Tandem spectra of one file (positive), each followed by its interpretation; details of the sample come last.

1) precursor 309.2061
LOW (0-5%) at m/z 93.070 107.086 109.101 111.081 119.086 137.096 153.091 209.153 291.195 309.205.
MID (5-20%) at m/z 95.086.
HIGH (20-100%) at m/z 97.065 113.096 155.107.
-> Ion formula C18H29O4+; adduct and structure open. Class: Organooxygen compounds. Retention 7.8 min.
Annotated peaks: 309.205 precursor; 155.107 C9H15O2+; 113.096 C7H13O+; 97.065 C6H9O+; 95.086 C7H11+

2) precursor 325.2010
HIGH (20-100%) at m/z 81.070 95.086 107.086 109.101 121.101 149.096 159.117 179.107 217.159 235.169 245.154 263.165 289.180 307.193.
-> Ion formula C18H29O5+; adduct and structure open. Retention 7.9 min.
Annotated peaks: 289.180 C18H25O3+ loss of 2 H2O; 263.165 C16H23O3+ loss of C2H6O2; 245.154 C16H21O2+ loss of C2H8O3; 235.169 C15H23O2+ loss of C3H6O3; 217.159 C15H21O+; 179.107 C11H15O2+; 159.117 C12H15+; 149.096 C10H13O+; 109.101 C8H13+; 107.086 C8H11+; 95.086 C7H11+; 81.070 C6H9+

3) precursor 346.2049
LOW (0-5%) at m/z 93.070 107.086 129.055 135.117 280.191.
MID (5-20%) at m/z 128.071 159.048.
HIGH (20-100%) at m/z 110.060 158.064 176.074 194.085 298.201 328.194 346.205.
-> Best ion formula, uncertain: C17H32NO4S+. Retention 8.0 min.
Annotated peaks: 346.205 precursor; 328.194 C17H30NO3S+ loss of H2O; 298.201 C16H28NO4+ loss of CH4S; 280.191 C16H26NO3+ loss of CH6OS; 194.085 C7H16NO3S+; 176.074 C7H14NO2S+; 159.048 C7H11O2S+; 158.064 C7H12NOS+; 135.117 C10H15+; 128.071 C6H10NO2+; 110.060 C6H8NO+; 93.070 C7H9+

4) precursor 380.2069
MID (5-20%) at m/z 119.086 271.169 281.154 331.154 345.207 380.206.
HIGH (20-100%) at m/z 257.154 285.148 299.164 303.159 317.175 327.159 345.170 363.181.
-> C20H30NO6+; most likely C20H26O6 as [M+NH4]+. No structure assigned. Retention 7.7 min.
Annotated peaks: 380.206 precursor; 363.181 C20H27O6+ loss of NH3; 345.170 C20H25O5+ loss of H2O + NH3; 331.154 C19H23O5+ loss of CH7NO; 327.159 C20H23O4+ loss of 2 H2O + NH3; 317.175 C19H25O4+ loss of CH5NO2; 303.159 C18H23O4+ loss of C2H7NO2; 299.164 C19H23O3+ loss of CH7NO3; 285.148 C18H21O3+ loss of C2H9NO3; 281.154 C19H21O2+ loss of CH9NO4; 271.169 C18H23O2+; 257.154 C17H21O2+; 119.086 C9H11+

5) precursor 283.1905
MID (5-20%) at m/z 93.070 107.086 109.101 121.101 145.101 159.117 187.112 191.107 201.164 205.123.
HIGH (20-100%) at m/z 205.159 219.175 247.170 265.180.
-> C16H27O4+; most likely C16H26O4 as [M+H]+. No structure assigned. Retention 7.5 min.
Annotated peaks: 265.180 C16H25O3+ loss of H2O; 247.170 C16H23O2+ loss of 2 H2O; 219.175 C15H23O+ loss of CH2O2 + H2O; 205.159 C14H21O+ loss of C2H6O3; 205.123 C13H17O2+ loss of C3H10O2; 201.164 C15H21+ loss of CH6O4; 187.112 C13H15O+ loss of C3H12O3; 109.101 C8H13+; 107.086 C8H11+; 93.070 C7H9+

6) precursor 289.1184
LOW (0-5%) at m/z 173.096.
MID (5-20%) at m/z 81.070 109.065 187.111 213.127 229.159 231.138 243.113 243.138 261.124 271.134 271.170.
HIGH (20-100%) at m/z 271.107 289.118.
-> C15H17N2O4+; most likely C15H16N2O4 as [M+H]+. No structure assigned. Retention 7.5 min.
Annotated peaks: 289.118 precursor; 271.107 C15H15N2O3+ loss of H2O; 261.124 C14H17N2O3+ loss of CO; 243.113 C14H15N2O2+ loss of CH2O2; 187.111 C13H15O+; 173.096 C12H13O+; 109.065 C7H9O+; 81.070 C6H9+

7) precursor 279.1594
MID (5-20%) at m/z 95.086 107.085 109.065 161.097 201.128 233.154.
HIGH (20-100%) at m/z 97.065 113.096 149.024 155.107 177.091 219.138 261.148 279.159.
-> Ion formula C16H23O4+; adduct and structure open. Retention 8.1 min.
Annotated peaks: 279.159 precursor; 261.148 C16H21O3+ loss of H2O; 233.154 C15H21O2+ loss of CH2O2; 219.138 C14H19O2+ loss of C2H4O2; 201.128 C14H17O+ loss of C2H6O3; 177.091 C11H13O2+; 161.097 C11H13O+; 155.107 C9H15O2+; 149.024 C8H5O3+; 113.096 C7H13O+; 109.065 C7H9O+; 107.085 C8H11+; 97.065 C6H9O+; 95.086 C7H11+

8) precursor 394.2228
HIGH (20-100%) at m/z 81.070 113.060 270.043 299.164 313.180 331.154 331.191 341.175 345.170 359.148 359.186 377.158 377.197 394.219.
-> C21H32NO6+; most likely C21H28O6 as [M+NH4]+. No structure assigned. Retention 7.6 min.
Annotated peaks: 394.219 precursor; 377.197 C21H29O6+ loss of NH3; 359.186 C21H27O5+ loss of H2O + NH3; 345.170 C20H25O5+ loss of CH7NO; 341.175 C21H25O4+ loss of 2 H2O + NH3; 331.191 C20H27O4+ loss of CH5NO2; 331.154 C19H23O5+ loss of C2H9NO; 313.180 C20H25O3+ loss of CH7NO3; 299.164 C19H23O3+ loss of C2H9NO3; 113.060 C6H9O2+; 81.070 C6H9+

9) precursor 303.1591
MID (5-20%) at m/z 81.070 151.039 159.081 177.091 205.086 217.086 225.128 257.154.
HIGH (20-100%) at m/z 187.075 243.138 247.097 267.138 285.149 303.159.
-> Ion formula C18H23O4+; adduct and structure open. Retention 7.5 min.
Annotated peaks: 303.159 precursor; 285.149 C18H21O3+ loss of H2O; 267.138 C18H19O2+ loss of 2 H2O; 257.154 C17H21O2+ loss of CH2O2; 247.097 C14H15O4+ loss of C4H8; 243.138 C16H19O2+ loss of C2H4O2; 225.128 C16H17O+ loss of C2H6O3; 217.086 C13H13O3+ loss of C5H10O; 205.086 C12H13O3+ loss of C6H10O; 187.075 C12H11O2+; 177.091 C11H13O2+; 159.081 C11H11O+; 151.039 C8H7O3+; 81.070 C6H9+

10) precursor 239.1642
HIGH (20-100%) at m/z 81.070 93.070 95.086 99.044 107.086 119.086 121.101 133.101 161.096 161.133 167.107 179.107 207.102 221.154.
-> Ion formula C14H23O3+; adduct and structure open. Retention 7.9 min.
Annotated peaks: 221.154 C14H21O2+ loss of H2O; 179.107 C11H15O2+ loss of C3H8O; 167.107 C10H15O2+ loss of C4H8O; 161.133 C12H17+ loss of C2H6O3; 161.096 C11H13O+ loss of C3H10O2; 119.086 C9H11+; 107.086 C8H11+; 99.044 C5H7O2+; 95.086 C7H11+; 93.070 C7H9+; 81.070 C6H9+

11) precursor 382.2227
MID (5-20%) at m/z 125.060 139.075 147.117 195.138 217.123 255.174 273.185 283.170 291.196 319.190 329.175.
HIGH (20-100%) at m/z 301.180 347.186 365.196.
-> C20H32NO6+; most likely C20H28O6 as [M+NH4]+. No structure assigned. Retention 7.9 min.
Annotated peaks: 365.196 C20H29O6+ loss of NH3; 347.186 C20H27O5+ loss of H2O + NH3; 329.175 C20H25O4+ loss of 2 H2O + NH3; 319.190 C19H27O4+ loss of CH5NO2; 301.180 C19H25O3+ loss of CH7NO3; 291.196 C18H27O3+ loss of C2H5NO3; 283.170 C19H23O2+ loss of CH9NO4; 273.185 C18H25O2+; 255.174 C18H23O+; 217.123 C14H17O2+; 195.138 C12H19O2+; 147.117 C11H15+; 139.075 C8H11O2+; 125.060 C7H9O2+

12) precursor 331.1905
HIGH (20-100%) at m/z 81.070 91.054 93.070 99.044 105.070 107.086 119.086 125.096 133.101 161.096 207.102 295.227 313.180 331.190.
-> Ion formula C20H27O4+; adduct and structure open. Retention 8.0 min.
Annotated peaks: 331.190 precursor; 313.180 C20H25O3+ loss of H2O; 207.102 C12H15O3+; 161.096 C11H13O+; 125.096 C8H13O+; 119.086 C9H11+; 107.086 C8H11+; 105.070 C8H9+; 99.044 C5H7O2+; 93.070 C7H9+; 91.054 C7H7+; 81.070 C6H9+

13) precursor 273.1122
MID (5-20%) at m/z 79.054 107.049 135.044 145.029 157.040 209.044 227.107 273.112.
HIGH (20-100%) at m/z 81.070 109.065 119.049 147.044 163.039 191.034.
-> Ion formula C16H17O4+; adduct and structure open. Retention 7.9 min.
Annotated peaks: 273.112 precursor; 227.107 C15H15O2+ loss of CH2O2; 191.034 C10H7O4+ loss of C6H10; 163.039 C9H7O3+; 147.044 C9H7O2+; 145.029 C9H5O2+; 135.044 C8H7O2+; 119.049 C8H7O+; 109.065 C7H9O+; 107.049 C7H7O+; 81.070 C6H9+; 79.054 C6H7+

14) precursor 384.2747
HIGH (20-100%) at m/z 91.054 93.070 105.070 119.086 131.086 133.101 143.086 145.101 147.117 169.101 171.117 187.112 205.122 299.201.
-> C21H38NO5+; most likely C21H34O5 as [M+NH4]+. No structure assigned. Retention 8.0 min.
Annotated peaks: 299.201 C20H27O2+ loss of CH11NO3; 205.122 C13H17O2+; 187.112 C13H15O+; 171.117 C13H15+; 169.101 C13H13+; 147.117 C11H15+; 143.086 C11H11+; 131.086 C10H11+; 119.086 C9H11+; 105.070 C8H9+; 93.070 C7H9+; 91.054 C7H7+

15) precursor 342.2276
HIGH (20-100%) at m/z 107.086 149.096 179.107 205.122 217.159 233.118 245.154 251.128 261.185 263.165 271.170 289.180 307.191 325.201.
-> Ion formula C18H32NO5+; adduct and structure open. Retention 7.9 min.
Annotated peaks: 325.201 C18H29O5+ loss of NH3; 307.191 C18H27O4+ loss of H2O + NH3; 289.180 C18H25O3+ loss of 2 H2O + NH3; 271.170 C18H23O2+ loss of H9NO3; 263.165 C16H23O3+ loss of C2H9NO2; 261.185 C17H25O2+ loss of CH7NO3; 245.154 C16H21O2+ loss of C2H11NO3; 217.159 C15H21O+; 179.107 C11H15O2+; 149.096 C10H13O+; 107.086 C8H11+

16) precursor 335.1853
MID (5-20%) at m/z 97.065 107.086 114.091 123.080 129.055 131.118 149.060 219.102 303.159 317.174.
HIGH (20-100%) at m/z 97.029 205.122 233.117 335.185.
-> Ion formula C19H27O5+; adduct and structure open. Retention 7.9 min.
Annotated peaks: 335.185 precursor; 317.174 C19H25O4+ loss of H2O; 303.159 C18H23O4+ loss of CH4O; 233.117 C14H17O3+; 219.102 C13H15O3+; 205.122 C13H17O2+; 149.060 C9H9O2+; 129.055 C6H9O3+; 123.080 C8H11O+; 107.086 C8H11+; 97.065 C6H9O+; 97.029 C5H5O2+

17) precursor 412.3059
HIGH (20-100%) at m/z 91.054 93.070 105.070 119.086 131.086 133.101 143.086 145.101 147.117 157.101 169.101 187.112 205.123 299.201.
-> C23H42NO5+; most likely C23H38O5 as [M+NH4]+. No structure assigned. Retention 8.0 min.
Annotated peaks: 299.201 C20H27O2+; 205.123 C13H17O2+; 187.112 C13H15O+; 169.101 C13H13+; 157.101 C12H13+; 147.117 C11H15+; 143.086 C11H11+; 131.086 C10H11+; 119.086 C9H11+; 105.070 C8H9+; 93.070 C7H9+; 91.054 C7H7+

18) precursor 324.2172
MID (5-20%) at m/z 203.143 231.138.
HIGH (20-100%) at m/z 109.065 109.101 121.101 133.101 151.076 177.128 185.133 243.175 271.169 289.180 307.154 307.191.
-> C18H30NO4+; most likely C18H26O4 as [M+NH4]+. No structure assigned. Retention 7.8 min.
Annotated peaks: 307.191 C18H27O4+ loss of NH3; 289.180 C18H25O3+ loss of H2O + NH3; 271.169 C18H23O2+ loss of 2 H2O + NH3; 243.175 C17H23O+ loss of CH7NO3; 231.138 C15H19O2+ loss of C3H11NO2; 203.143 C14H19O+; 177.128 C12H17O+; 151.076 C9H11O2+; 109.101 C8H13+; 109.065 C7H9O+

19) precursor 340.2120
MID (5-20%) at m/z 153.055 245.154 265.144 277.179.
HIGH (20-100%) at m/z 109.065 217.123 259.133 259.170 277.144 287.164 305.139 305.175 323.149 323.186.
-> C18H30NO5+; most likely C18H26O5 as [M+NH4]+. No structure assigned. Retention 7.4 min.
Annotated peaks: 323.186 C18H27O5+ loss of NH3; 305.175 C18H25O4+ loss of H2O + NH3; 287.164 C18H23O3+ loss of 2 H2O + NH3; 277.179 C17H25O3+ loss of CH5NO2; 277.144 C16H21O4+ loss of C2H9NO; 265.144 C15H21O4+ loss of C3H9NO; 259.170 C17H23O2+ loss of CH7NO3; 259.133 C16H19O3+ loss of C2H11NO2; 245.154 C16H21O2+ loss of C2H9NO3; 153.055 C8H9O3+; 109.065 C7H9O+

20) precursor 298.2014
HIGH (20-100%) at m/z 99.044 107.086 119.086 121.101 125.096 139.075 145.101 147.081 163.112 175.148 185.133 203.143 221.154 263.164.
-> Ion formula C16H28NO4+; adduct and structure open. Retention 7.7 min.
Annotated peaks: 263.164 C16H23O3+ loss of H2O + NH3; 221.154 C14H21O2+ loss of C2H7NO2; 203.143 C14H19O+ loss of C2H9NO3; 185.133 C14H17+; 175.148 C13H19+; 163.112 C11H15O+; 147.081 C10H11O+; 139.075 C8H11O2+; 125.096 C8H13O+; 119.086 C9H11+; 107.086 C8H11+; 99.044 C5H7O2+

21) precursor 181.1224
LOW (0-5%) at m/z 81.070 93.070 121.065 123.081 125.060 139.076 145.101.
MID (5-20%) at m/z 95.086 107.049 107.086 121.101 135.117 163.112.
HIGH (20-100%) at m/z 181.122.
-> [M+H]+ of Dihydroactinidiolide (C11H16O2); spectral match. CC1(C)CCCC2(C)OC(=O)C=C12. Class: Benzofurans. Retention 7.8 min.
Annotated peaks: 181.122 precursor; 163.112 C11H15O+ loss of H2O; 139.076 C8H11O2+ loss of C3H6; 135.117 C10H15+ loss of CH2O2; 125.060 C7H9O2+ loss of C4H8; 123.081 C8H11O+ loss of C3H6O; 121.065 C8H9O+ loss of C3H8O; 107.086 C8H11+ loss of C3H6O2; 107.049 C7H7O+ loss of C4H10O; 95.086 C7H11+ loss of C4H6O2; 93.070 C7H9+ loss of C4H8O2; 81.070 C6H9+

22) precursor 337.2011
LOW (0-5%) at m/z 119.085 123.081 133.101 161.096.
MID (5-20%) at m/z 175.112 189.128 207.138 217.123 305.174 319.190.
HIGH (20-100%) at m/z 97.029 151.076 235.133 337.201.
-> Ion formula C19H29O5+; adduct and structure open. Retention 7.8 min.
Annotated peaks: 337.201 precursor; 319.190 C19H27O4+ loss of H2O; 235.133 C14H19O3+; 217.123 C14H17O2+; 207.138 C13H19O2+; 189.128 C13H17O+; 175.112 C12H15O+; 161.096 C11H13O+; 151.076 C9H11O2+; 123.081 C8H11O+; 119.085 C9H11+; 97.029 C5H5O2+

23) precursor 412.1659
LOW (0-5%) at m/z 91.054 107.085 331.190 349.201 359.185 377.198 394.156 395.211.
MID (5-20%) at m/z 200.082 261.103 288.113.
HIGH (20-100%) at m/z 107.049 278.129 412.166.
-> Formula C25H21N3O3, ion [M+H]+. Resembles Coelenteramide (c1cc(-c2cnc(N=C(O)Cc3ccc(O)cc3)c(Cc3ccccc3)n2)ccc1O) but not peak for peak; possibly an isomer. Class: Benzene and substituted derivatives. Retention 7.8 min.
Annotated peaks: 412.166 precursor; 394.156 C25H20N3O2+ loss of H2O; 288.113 C18H14N3O+; 278.129 C17H16N3O+; 261.103 C17H13N2O+; 200.082 C11H10N3O+; 107.049 C7H7O+; 91.054 C7H7+

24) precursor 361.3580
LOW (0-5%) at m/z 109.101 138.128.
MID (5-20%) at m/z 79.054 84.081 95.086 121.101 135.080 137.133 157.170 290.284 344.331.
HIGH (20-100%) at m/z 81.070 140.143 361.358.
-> C24H45N2+; most likely C24H44N2 as [M+H]+. No structure assigned. Retention 7.7 min.
Annotated peaks: 361.358 precursor; 344.331 C24H42N+ loss of NH3; 290.284 C20H36N+ loss of C4H9N; 157.170 C9H21N2+; 140.143 C9H18N+; 138.128 C9H16N+; 137.133 C10H17+; 109.101 C8H13+; 95.086 C7H11+; 84.081 C5H10N+; 81.070 C6H9+; 79.054 C6H7+
Chance of each structure for C24H44N2 [M+H]+: CC(C)=CCCC(C)=CCCC(C)=CCN(CC=C(C)C)CCCCN (in silico), p=0.21; something else, p=0.79

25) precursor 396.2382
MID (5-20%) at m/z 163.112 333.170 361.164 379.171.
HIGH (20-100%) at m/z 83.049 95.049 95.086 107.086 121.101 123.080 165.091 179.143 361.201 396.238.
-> Ion formula C21H34NO6+; adduct and structure open. Retention 8.0 min.
Annotated peaks: 396.238 precursor; 361.201 C21H29O5+ loss of H2O + NH3; 333.170 C19H25O5+ loss of C2H9NO; 179.143 C12H19O+; 165.091 C10H13O2+; 163.112 C11H15O+; 123.080 C8H11O+; 107.086 C8H11+; 95.086 C7H11+; 95.049 C6H7O+; 83.049 C5H7O+

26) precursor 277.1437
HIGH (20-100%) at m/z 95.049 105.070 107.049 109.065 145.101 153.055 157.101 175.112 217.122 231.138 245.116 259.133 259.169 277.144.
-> Ion formula C16H21O4+; adduct and structure open. Retention 7.4 min.
Annotated peaks: 277.144 precursor; 259.133 C16H19O3+ loss of H2O; 231.138 C15H19O2+ loss of CH2O2; 217.122 C14H17O2+ loss of C2H4O2; 175.112 C12H15O+; 157.101 C12H13+; 153.055 C8H9O3+; 109.065 C7H9O+; 107.049 C7H7O+; 105.070 C8H9+; 95.049 C6H7O+

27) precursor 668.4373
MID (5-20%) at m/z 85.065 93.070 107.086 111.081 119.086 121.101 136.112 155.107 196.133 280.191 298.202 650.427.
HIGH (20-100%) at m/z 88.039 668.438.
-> Ion formula C36H62NO10+; adduct and structure open. Retention 7.8 min.
Annotated peaks: 668.438 precursor; 650.427 C36H60NO9+ loss of H2O; 298.202 C16H28NO4+; 280.191 C16H26NO3+; 196.133 C11H18NO2+; 155.107 C9H15O2+; 136.112 C9H14N+; 119.086 C9H11+; 111.081 C7H11O+; 107.086 C8H11+; 93.070 C7H9+; 88.039 C3H6NO2+; 85.065 C5H9O+

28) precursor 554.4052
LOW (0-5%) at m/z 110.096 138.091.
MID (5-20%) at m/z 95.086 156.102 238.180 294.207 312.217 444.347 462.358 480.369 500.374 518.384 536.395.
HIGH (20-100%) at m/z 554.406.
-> C31H56NO7+; most likely C31H55NO7 as [M+H]+. No structure assigned. Retention 7.9 min.
Annotated peaks: 554.406 precursor; 536.395 C31H54NO6+ loss of H2O; 518.384 C31H52NO5+ loss of 2 H2O; 500.374 C31H50NO4+ loss of 3 H2O; 480.369 C28H50NO5+ loss of C3H6O2; 462.358 C28H48NO4+ loss of C3H8O3; 444.347 C28H46NO3+; 312.217 C17H30NO4+; 294.207 C17H28NO3+; 238.180 C14H24NO2+; 156.102 C8H14NO2+; 138.091 C8H12NO+; 110.096 C7H12N+; 95.086 C7H11+

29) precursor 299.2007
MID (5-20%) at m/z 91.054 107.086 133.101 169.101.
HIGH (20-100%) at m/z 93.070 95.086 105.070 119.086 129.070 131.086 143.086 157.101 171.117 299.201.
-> Ion formula C20H27O2+; adduct and structure open. Retention 8.0 min.
Annotated peaks: 299.201 precursor; 171.117 C13H15+; 169.101 C13H13+; 157.101 C12H13+; 143.086 C11H11+; 131.086 C10H11+; 129.070 C10H9+; 119.086 C9H11+; 107.086 C8H11+; 105.070 C8H9+; 95.086 C7H11+; 93.070 C7H9+; 91.054 C7H7+

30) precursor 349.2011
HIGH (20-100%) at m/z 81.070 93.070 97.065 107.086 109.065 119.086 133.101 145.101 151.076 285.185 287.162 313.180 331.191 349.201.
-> Ion formula C20H29O5+; adduct and structure open. Retention 8.0 min.
Annotated peaks: 349.201 precursor; 331.191 C20H27O4+ loss of H2O; 313.180 C20H25O3+ loss of 2 H2O; 285.185 C19H25O2+ loss of CH2O2 + H2O; 151.076 C9H11O2+; 119.086 C9H11+; 109.065 C7H9O+; 107.086 C8H11+; 97.065 C6H9O+; 93.070 C7H9+; 81.070 C6H9+

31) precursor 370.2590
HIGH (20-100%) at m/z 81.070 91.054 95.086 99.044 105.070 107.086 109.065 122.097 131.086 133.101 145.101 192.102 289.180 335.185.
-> Ion formula C20H36NO5+; adduct and structure open. Retention 8.0 min.
Annotated peaks: 289.180 C18H25O3+ loss of C2H11NO2; 192.102 C11H14NO2+; 131.086 C10H11+; 109.065 C7H9O+; 107.086 C8H11+; 105.070 C8H9+; 99.044 C5H7O2+; 95.086 C7H11+; 91.054 C7H7+; 81.070 C6H9+

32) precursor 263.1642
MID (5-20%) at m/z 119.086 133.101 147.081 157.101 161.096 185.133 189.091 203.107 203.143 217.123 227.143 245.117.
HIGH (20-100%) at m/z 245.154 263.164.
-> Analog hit: Damsin | C=C1C(=O)OC2C1CCC(C)C1CCC(=O)C12C | [M+H]+ | delta +14.0157 | +CH2. That gives C16H22O3 ([M+H]+). The scaffold is a hypothesis. Retention 7.5 min.
Annotated peaks: 263.164 precursor; 245.154 C16H21O2+ loss of H2O; 227.143 C16H19O+ loss of 2 H2O; 203.143 C14H19O+ loss of C2H4O2; 203.107 C13H15O2+ loss of C3H8O; 189.091 C12H13O2+ loss of C4H10O; 185.133 C14H17+ loss of C2H6O3; 161.096 C11H13O+; 157.101 C12H13+; 147.081 C10H11O+; 119.086 C9H11+

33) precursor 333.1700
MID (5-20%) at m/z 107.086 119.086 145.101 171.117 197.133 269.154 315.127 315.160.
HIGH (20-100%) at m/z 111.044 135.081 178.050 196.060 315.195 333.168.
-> Ion formula C19H25O5+; adduct and structure open. Retention 7.9 min.
Annotated peaks: 333.168 precursor; 315.160 C19H23O4+ loss of H2O; 269.154 C18H21O2+ loss of CH2O2 + H2O; 197.133 C15H17+; 171.117 C13H15+; 135.081 C9H11O+; 119.086 C9H11+; 111.044 C6H7O2+; 107.086 C8H11+

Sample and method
Source given for the study: Ocean Environmental Samples
MS platform: Q Exactive
Setting: ocean, CCE P2107 cruise
Method: Q Exactive
Dataset: 220420 CCEP2107JA EnvMetabOrbi
Tags: Ocean
Repository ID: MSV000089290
